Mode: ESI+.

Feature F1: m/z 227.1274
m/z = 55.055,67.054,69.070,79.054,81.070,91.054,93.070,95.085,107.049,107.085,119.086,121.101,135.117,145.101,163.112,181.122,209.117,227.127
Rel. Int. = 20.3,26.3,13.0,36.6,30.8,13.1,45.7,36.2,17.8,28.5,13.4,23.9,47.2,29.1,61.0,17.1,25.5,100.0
annotation = C4H7+,C5H7+,C5H9+,C6H7+,C6H9+,C7H7+,C7H9+,C7H11+,C7H7O+,C8H11+,C9H11+,-,C10H15+,C11H13+,C11H15O+,C11H17O2+,C12H17O3+,precursor
ID: Composition C12H19O4+; not identified further. May be an in-source fragment. tR 152 s.

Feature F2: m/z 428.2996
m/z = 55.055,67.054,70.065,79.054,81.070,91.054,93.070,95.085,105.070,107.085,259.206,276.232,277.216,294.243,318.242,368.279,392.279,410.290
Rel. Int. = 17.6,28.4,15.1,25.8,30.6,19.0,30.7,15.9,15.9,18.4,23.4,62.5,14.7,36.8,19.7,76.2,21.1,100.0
annotation = C4H7+,C5H7+,C4H8N+,C6H7+,C6H9+,C7H7+,C7H9+,C7H11+,C8H9+,C8H11+,-,C18H30NO+,C18H29O2+,C18H32NO2+,C20H32NO2+,C21H38NO4+,C23H38NO4+,C23H40NO5+
ID: Composition C23H42NO6+; not identified further. tR 152 s.

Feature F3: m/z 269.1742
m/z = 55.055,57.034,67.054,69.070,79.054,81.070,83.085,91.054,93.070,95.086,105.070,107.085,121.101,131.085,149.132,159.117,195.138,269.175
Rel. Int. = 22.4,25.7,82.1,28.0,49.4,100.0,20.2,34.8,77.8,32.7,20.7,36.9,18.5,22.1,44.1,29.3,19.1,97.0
annotation = C4H7+,C3H5O+,C5H7+,C5H9+,C6H7+,C6H9+,C6H11+,C7H7+,C7H9+,C7H11+,C8H9+,C8H11+,-,C10H11+,C11H17+,C12H15+,C12H19O2+,precursor
ID: Composition C15H25O4+; not identified further. tR 153 s.

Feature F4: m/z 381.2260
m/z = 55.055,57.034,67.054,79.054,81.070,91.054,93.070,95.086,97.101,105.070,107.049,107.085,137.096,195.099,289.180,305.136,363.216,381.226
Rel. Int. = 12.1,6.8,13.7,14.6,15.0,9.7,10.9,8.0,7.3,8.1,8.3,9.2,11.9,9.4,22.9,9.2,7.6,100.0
annotation = C4H7+,C3H5O+,C5H7+,C6H7+,C6H9+,C7H7+,C7H9+,C7H11+,C7H13+,C8H9+,C7H7O+,C8H11+,C9H13O+,-,C18H25O3+,-,C21H31O5+,precursor
ID: Ion formula probably C21H33O6+. tR 153 s.

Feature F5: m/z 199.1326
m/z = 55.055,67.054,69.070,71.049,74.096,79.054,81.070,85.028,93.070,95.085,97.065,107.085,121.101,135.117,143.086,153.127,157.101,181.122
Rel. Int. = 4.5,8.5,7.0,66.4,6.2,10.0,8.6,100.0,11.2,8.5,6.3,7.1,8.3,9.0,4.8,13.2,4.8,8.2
annotation = C4H7+,C5H7+,C5H9+,C4H7O+,-,C6H7+,C6H9+,C4H5O2+,C7H9+,C7H11+,C6H9O+,C8H11+,-,C10H15+,-,C10H17O+,-,C11H17O2+
ID: Composition C11H19O3+; not identified further. tR 154 s.

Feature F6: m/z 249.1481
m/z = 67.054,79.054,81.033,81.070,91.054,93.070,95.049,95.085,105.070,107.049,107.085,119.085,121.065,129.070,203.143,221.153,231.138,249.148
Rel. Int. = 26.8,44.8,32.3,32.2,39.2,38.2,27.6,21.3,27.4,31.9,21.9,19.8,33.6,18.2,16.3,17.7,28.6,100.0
annotation = C5H7+,C6H7+,C5H5O+,C6H9+,C7H7+,C7H9+,C6H7O+,C7H11+,C8H9+,C7H7O+,C8H11+,C9H11+,C8H9O+,C10H9+,C14H19O+,C14H21O2+,C15H19O2+,precursor
ID: Composition C15H21O3+; not identified further. tR 154 s.

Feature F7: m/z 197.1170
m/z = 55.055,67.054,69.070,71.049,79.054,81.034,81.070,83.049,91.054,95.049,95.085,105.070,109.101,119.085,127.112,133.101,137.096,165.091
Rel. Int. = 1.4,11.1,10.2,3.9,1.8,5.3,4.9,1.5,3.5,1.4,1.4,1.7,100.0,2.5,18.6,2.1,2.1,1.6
annotation = C4H7+,C5H7+,C5H9+,C4H7O+,C6H7+,-,C6H9+,-,C7H7+,C6H7O+,C7H11+,-,C8H13+,C9H11+,-,-,C9H13O+,-
ID: Level 3: related to FA 9:2, with +C2H2O (+42.0106 Da). So [M+H]+ of C11H16O3. The link is tentative. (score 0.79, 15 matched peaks). tR 154 s.

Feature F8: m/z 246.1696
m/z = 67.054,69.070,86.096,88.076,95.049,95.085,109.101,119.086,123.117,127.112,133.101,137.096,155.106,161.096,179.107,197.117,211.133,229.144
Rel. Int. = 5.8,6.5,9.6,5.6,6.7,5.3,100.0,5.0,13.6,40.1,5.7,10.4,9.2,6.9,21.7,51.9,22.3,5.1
annotation = C5H7+,C5H9+,-,-,C6H7O+,C7H11+,C8H13+,C9H11+,C9H15+,C8H15O+,C10H13+,C9H13O+,C9H15O2+,C11H13O+,C11H15O2+,C11H17O3+,C12H19O3+,C12H21O4+
ID: Composition C12H24NO4+; not identified further. Likely class: Keto acids and derivatives. tR 154 s.

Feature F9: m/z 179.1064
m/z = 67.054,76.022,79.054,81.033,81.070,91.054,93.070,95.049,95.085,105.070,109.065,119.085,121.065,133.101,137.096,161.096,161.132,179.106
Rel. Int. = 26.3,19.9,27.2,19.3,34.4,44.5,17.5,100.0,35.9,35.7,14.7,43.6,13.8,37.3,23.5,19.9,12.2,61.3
annotation = C5H7+,-,C6H7+,C5H5O+,C6H9+,C7H7+,C7H9+,C6H7O+,C7H11+,C8H9+,C7H9O+,C9H11+,C8H9O+,C10H13+,C9H13O+,C11H13O+,-,precursor
ID: Composition C11H15O2+; not identified further. May be an in-source fragment of F8. tR 155 s.

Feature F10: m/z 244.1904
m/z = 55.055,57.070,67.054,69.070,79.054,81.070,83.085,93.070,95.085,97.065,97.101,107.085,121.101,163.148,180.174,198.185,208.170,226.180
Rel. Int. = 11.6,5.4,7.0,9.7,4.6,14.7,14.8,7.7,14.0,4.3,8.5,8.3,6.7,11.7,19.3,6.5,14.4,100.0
annotation = C4H7+,C4H9+,C5H7+,C5H9+,C6H7+,C6H9+,C6H11+,C7H9+,C7H11+,C6H9O+,C7H13+,C8H11+,-,C12H19+,C12H22N+,C12H24NO+,C13H22NO+,C13H24NO2+
ID: Likely formula C13H25NO3 ([M+H]+, ion C13H26NO3+). Likely class: Fatty Acyls. tR 156 s.
Structure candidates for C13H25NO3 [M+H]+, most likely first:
- 13-amino-13-oxotridecanoic acid, NC(=O)CCCCCCCCCCCC(=O)O (in silico) 0.21
- none of these 0.79

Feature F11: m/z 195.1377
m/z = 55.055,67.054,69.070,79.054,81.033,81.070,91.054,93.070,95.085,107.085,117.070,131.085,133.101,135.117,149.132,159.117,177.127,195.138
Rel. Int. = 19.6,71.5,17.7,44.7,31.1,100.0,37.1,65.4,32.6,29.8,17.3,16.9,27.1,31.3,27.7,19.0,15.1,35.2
annotation = C4H7+,C5H7+,C5H9+,C6H7+,C5H5O+,C6H9+,C7H7+,C7H9+,C7H11+,C8H11+,C9H9+,C10H11+,C10H13+,C10H15+,C11H17+,C12H15+,C12H17O+,precursor
ID: Composition C12H19O2+; not identified further. tR 156 s.

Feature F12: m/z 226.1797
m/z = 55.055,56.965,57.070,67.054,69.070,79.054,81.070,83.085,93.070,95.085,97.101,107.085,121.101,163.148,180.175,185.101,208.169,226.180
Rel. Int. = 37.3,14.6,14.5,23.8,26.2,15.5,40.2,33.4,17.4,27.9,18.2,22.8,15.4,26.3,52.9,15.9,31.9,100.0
annotation = C4H7+,-,C4H9+,C5H7+,C5H9+,C6H7+,C6H9+,C6H11+,C7H9+,C7H11+,C7H13+,C8H11+,-,C12H19+,C12H22N+,-,-,precursor
ID: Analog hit: FA 13:1;O2 | [M+H-H2O]+ | delta -0.9840 | +HN -O. That gives C13H24NO2+. Reads as O replaced by NH (such as acid to amide). The link is tentative. May be an in-source fragment of F10. tR 157 s.

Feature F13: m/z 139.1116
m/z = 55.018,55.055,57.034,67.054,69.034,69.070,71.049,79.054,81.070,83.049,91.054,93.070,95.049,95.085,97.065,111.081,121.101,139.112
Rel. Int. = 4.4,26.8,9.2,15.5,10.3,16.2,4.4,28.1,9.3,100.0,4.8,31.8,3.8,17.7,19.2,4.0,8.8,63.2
annotation = C3H3O+,C4H7+,C3H5O+,C5H7+,C4H5O+,C5H9+,C4H7O+,C6H7+,C6H9+,C5H7O+,C7H7+,C7H9+,C6H7O+,C7H11+,C6H9O+,C7H11O+,-,precursor
ID: Level 3: related to the [M+H]+ ion of Perillaldehyde, C=C(C)C1CC=C(C=O)CC1, with -C (-12.0000 Da). That gives C9H14O ([M+H]+). The link is tentative. tR 157 s.

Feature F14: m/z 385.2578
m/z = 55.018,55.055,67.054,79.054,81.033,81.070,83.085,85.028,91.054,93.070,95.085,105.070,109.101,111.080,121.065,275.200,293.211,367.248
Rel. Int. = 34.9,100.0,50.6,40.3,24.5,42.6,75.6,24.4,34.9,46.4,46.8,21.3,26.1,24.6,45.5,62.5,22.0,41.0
annotation = C3H3O+,C4H7+,C5H7+,C6H7+,C5H5O+,C6H9+,C6H11+,C4H5O2+,C7H7+,C7H9+,C7H11+,C8H9+,C8H13+,C7H11O+,C8H9O+,C18H27O2+,C18H29O3+,C21H35O5+
ID: Composition C21H37O6+; not identified further. tR 157 s.

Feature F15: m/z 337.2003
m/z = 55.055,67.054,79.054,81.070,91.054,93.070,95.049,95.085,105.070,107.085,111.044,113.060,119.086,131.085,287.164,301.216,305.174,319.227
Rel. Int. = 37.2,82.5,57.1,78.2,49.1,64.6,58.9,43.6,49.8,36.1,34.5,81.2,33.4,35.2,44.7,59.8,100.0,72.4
annotation = C4H7+,C5H7+,C6H7+,C6H9+,C7H7+,C7H9+,C6H7O+,C7H11+,C8H9+,C8H11+,C6H7O2+,C6H9O2+,C9H11+,C10H11+,C18H23O3+,-,C18H25O4+,-
ID: Composition C19H29O5+; not identified further. tR 157 s.

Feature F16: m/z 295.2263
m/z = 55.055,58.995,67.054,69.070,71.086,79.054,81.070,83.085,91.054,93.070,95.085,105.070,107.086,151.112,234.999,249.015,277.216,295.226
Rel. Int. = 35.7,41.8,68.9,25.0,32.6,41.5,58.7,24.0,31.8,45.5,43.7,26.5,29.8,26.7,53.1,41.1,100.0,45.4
annotation = C4H7+,-,C5H7+,C5H9+,C5H11+,C6H7+,C6H9+,C6H11+,C7H7+,C7H9+,C7H11+,C8H9+,C8H11+,C10H15O+,-,-,C18H29O2+,precursor
ID: Composition C18H31O3+; not identified further. tR 158 s.

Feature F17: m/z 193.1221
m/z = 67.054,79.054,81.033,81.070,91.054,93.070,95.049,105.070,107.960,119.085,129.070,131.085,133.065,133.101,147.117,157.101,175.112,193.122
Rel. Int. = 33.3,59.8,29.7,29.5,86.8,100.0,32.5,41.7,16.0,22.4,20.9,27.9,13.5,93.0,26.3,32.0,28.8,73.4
annotation = C5H7+,C6H7+,C5H5O+,C6H9+,C7H7+,C7H9+,C6H7O+,C8H9+,-,C9H11+,C10H9+,C10H11+,C9H9O+,C10H13+,C11H15+,C12H13+,C12H15O+,precursor
ID: Composition C12H17O2+; not identified further. tR 158 s.

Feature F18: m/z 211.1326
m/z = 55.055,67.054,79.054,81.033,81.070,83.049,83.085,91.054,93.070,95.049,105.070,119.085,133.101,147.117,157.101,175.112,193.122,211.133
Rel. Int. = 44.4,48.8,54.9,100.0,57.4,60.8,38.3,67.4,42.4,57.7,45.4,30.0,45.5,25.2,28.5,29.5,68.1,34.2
annotation = C4H7+,C5H7+,C6H7+,C5H5O+,C6H9+,C5H7O+,C6H11+,C7H7+,C7H9+,C6H7O+,C8H9+,C9H11+,C10H13+,C11H15+,C12H13+,C12H15O+,C12H17O2+,precursor
ID: Composition C12H19O3+; not identified further. tR 159 s.

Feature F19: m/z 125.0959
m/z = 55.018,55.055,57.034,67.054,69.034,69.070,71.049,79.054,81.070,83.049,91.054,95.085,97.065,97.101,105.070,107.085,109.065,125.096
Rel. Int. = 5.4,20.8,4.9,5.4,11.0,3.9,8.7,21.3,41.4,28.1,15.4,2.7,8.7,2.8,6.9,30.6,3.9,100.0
annotation = C3H3O+,C4H7+,C3H5O+,C5H7+,C4H5O+,C5H9+,C4H7O+,C6H7+,C6H9+,C5H7O+,C7H7+,C7H11+,C6H9O+,C7H13+,-,C8H11+,C7H9O+,precursor
ID: Composition C8H13O+; not identified further. tR 159 s.

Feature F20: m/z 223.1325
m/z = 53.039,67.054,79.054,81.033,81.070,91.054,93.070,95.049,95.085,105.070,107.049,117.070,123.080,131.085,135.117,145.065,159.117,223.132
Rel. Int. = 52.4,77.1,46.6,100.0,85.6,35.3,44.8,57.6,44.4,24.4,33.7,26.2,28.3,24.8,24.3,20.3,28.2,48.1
annotation = C4H5+,C5H7+,C6H7+,C5H5O+,C6H9+,C7H7+,C7H9+,C6H7O+,C7H11+,C8H9+,C7H7O+,C9H9+,C8H11O+,C10H11+,C10H15+,C10H9O+,C12H15+,precursor
ID: Composition C13H19O3+; not identified further. tR 159 s.

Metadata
Species: Mus musculus
Instrument: Q Exactive
Preparation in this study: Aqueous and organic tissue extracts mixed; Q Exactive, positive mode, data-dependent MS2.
Method: Q Exactive, positive mode, ddMS2
Extract: aqueous and organic extracts mixed
Material: oesophagus tissue
Dataset: Mice GIMap Oesophagus Positive
